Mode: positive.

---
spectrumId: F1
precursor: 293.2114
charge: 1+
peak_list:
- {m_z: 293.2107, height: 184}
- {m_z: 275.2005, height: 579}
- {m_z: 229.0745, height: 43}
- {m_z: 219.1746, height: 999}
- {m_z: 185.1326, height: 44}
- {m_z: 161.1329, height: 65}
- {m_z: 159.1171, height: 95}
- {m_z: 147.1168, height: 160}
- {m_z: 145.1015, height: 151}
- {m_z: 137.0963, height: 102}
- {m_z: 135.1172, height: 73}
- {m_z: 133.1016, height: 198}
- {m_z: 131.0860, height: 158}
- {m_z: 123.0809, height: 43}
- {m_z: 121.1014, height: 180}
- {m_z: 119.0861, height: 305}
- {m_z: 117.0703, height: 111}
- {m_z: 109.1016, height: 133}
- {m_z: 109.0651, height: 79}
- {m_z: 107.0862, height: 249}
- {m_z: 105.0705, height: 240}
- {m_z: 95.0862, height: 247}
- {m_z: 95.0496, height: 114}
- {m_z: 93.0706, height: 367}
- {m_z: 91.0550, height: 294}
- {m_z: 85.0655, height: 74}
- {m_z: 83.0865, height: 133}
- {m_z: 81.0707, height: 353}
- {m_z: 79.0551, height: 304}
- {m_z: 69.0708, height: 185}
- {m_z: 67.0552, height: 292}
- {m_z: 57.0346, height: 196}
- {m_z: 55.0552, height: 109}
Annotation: The ion is C18H29O3+. (p = 1.00). Eluted at 260 s.
Peak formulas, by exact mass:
55.0552: C4H7+
57.0346: C3H5O+
67.0552: C5H7+
69.0708: C5H9+
79.0551: C6H7+
81.0707: C6H9+
83.0865: C6H11+
85.0655: C5H9O+
91.0550: C7H7+
93.0706: C7H9+
95.0496: C6H7O+ loss of C12H22O2
95.0862: C7H11+ loss of C11H18O3
105.0705: C8H9+ loss of C10H20O3
107.0862: C8H11+ loss of C10H18O3
109.0651: C7H9O+ loss of C11H20O2
109.1016: C8H13+ loss of C10H16O3
117.0703: C9H9+ loss of C9H20O3
119.0861: C9H11+ loss of C9H18O3
121.1014: C9H13+ loss of C9H16O3
123.0809: C8H11O+ loss of C10H18O2
131.0860: C10H11+ loss of C8H18O3
133.1016: C10H13+ loss of C8H16O3
135.1172: C10H15+ loss of C8H14O3
137.0963: C9H13O+ loss of C9H16O2
145.1015: C11H13+ loss of C7H16O3
147.1168: C11H15+ loss of C7H14O3
159.1171: C12H15+ loss of C6H14O3
161.1329: C12H17+ loss of C6H12O3
219.1746: C15H23O+ loss of C3H6O2
275.2005: C18H27O2+ loss of H2O
293.2107: C18H29O3+ precursor

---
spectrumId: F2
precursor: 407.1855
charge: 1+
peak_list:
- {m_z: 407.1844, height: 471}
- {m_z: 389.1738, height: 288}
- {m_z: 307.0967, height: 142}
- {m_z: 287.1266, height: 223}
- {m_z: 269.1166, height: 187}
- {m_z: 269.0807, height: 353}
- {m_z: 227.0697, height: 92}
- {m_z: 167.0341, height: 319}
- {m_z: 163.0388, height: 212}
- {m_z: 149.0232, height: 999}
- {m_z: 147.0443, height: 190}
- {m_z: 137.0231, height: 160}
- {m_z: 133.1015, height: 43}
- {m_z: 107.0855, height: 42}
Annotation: The ion is C25H27O5+. (p = 1.00). Eluted at 265 s.
Peak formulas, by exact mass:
107.0855: C8H11+
133.1015: C10H13+
137.0231: C7H5O3+
147.0443: C9H7O2+
149.0232: C8H5O3+
163.0388: C9H7O3+
167.0341: C8H7O4+
307.0967: C19H15O4+ loss of C6H12O
407.1844: C25H27O5+ precursor

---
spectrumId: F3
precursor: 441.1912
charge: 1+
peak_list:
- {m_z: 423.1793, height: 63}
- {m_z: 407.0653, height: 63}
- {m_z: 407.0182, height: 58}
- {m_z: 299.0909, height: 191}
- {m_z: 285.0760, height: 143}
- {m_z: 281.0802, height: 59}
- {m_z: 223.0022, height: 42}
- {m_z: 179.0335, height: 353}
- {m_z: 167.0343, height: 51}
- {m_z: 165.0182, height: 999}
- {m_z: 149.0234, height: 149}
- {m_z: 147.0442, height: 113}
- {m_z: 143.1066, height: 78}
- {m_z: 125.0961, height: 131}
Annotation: The ion is C25H29O7+. (p = 0.99). Eluted at 266 s.
Peak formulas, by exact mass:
125.0961: C8H13O+
143.1066: C8H15O2+
147.0442: C9H7O2+
149.0234: C8H5O3+
165.0182: C8H5O4+
167.0343: C8H7O4+
285.0760: C16H13O5+ loss of C9H16O2

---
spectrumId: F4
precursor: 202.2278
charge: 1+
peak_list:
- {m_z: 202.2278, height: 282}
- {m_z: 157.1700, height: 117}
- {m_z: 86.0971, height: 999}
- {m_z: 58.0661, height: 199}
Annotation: The ion is C11H28N3+. (p = 1.00). Eluted at 264 s.
Structure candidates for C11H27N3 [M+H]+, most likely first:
2,6,10-Trimethyl-2,6,10-triazaundecane, CN(C)CCCN(C)CCCN(C)C (0.51)
not listed (0.49)
Peak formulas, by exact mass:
58.0661: C3H8N+ loss of C8H20N2
86.0971: C5H12N+ loss of C6H16N2
157.1700: C9H21N2+ loss of C2H7N
202.2278: C11H28N3+ precursor

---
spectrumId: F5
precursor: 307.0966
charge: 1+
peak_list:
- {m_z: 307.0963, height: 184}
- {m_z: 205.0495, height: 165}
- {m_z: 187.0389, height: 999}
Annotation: The ion is C19H15O4+. Possibly formed in the source. (p = 0.99). Eluted at 264 s.
Peak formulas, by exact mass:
187.0389: C11H7O3+ loss of C8H8O
205.0495: C11H9O4+ loss of C8H6
307.0963: C19H15O4+ precursor

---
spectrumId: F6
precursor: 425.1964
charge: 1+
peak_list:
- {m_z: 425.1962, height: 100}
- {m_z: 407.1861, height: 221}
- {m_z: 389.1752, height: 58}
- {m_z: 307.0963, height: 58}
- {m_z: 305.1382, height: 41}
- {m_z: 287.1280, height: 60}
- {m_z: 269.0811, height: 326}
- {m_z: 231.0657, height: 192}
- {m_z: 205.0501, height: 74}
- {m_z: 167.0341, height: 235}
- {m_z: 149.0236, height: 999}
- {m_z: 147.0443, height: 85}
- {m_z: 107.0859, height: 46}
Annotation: The ion is C25H29O6+. (p = 1.00). Eluted at 260 s.
Peak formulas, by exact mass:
107.0859: C8H11+
147.0443: C9H7O2+
149.0236: C8H5O3+
167.0341: C8H7O4+
205.0501: C11H9O4+
231.0657: C13H11O4+ loss of C12H18O2
269.0811: C16H13O4+ loss of C9H16O2
287.1280: C17H19O4+ loss of C8H10O2
305.1382: C17H21O5+ loss of C8H8O
389.1752: C25H25O4+ loss of 2 H2O
407.1861: C25H27O5+ loss of H2O
425.1962: C25H29O6+ precursor

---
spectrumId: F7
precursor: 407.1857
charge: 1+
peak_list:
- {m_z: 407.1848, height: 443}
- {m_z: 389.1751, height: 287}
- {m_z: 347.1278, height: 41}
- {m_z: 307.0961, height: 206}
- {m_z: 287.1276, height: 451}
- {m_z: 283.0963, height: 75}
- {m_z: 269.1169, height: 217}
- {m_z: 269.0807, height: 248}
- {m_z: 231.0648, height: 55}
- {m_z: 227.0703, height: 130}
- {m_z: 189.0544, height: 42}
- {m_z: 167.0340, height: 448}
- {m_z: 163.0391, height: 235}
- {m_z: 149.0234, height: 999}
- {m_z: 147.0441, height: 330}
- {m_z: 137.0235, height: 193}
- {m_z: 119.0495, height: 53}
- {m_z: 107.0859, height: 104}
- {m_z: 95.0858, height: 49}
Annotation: The ion is C25H27O5+. (p = 1.00). Eluted at 262 s.
Peak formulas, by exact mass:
95.0858: C7H11+
107.0859: C8H11+
119.0495: C8H7O+
137.0235: C7H5O3+
147.0441: C9H7O2+
149.0234: C8H5O3+
163.0391: C9H7O3+
167.0340: C8H7O4+
189.0544: C11H9O3+
227.0703: C14H11O3+ loss of C11H16O2
347.1278: C22H19O4+ loss of C3H8O
389.1751: C25H25O4+ loss of H2O
407.1848: C25H27O5+ precursor

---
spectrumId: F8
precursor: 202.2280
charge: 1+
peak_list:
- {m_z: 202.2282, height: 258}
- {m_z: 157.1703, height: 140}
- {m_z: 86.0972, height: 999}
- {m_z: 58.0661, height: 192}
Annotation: The ion is C11H28N3+. Likely class: Organonitrogen compounds. (p = 1.00). Eluted at 261 s.
Structure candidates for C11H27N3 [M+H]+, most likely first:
2,6,10-Trimethyl-2,6,10-triazaundecane, CN(C)CCCN(C)CCCN(C)C (0.51)
not listed (0.49)
Peak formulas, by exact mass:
58.0661: C3H8N+ loss of C8H20N2
86.0972: C5H12N+ loss of C6H16N2
157.1703: C9H21N2+ loss of C2H7N
202.2282: C11H28N3+ precursor

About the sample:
Species: Baliospermum solanifolium
Mass spectrometer: Q Exactive
Extract: ethyl acetate (100%)
Method: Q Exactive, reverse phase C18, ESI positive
Material: leaves
Study: sdiv ecometabolomics toydataset
Tags: ecometabolomics
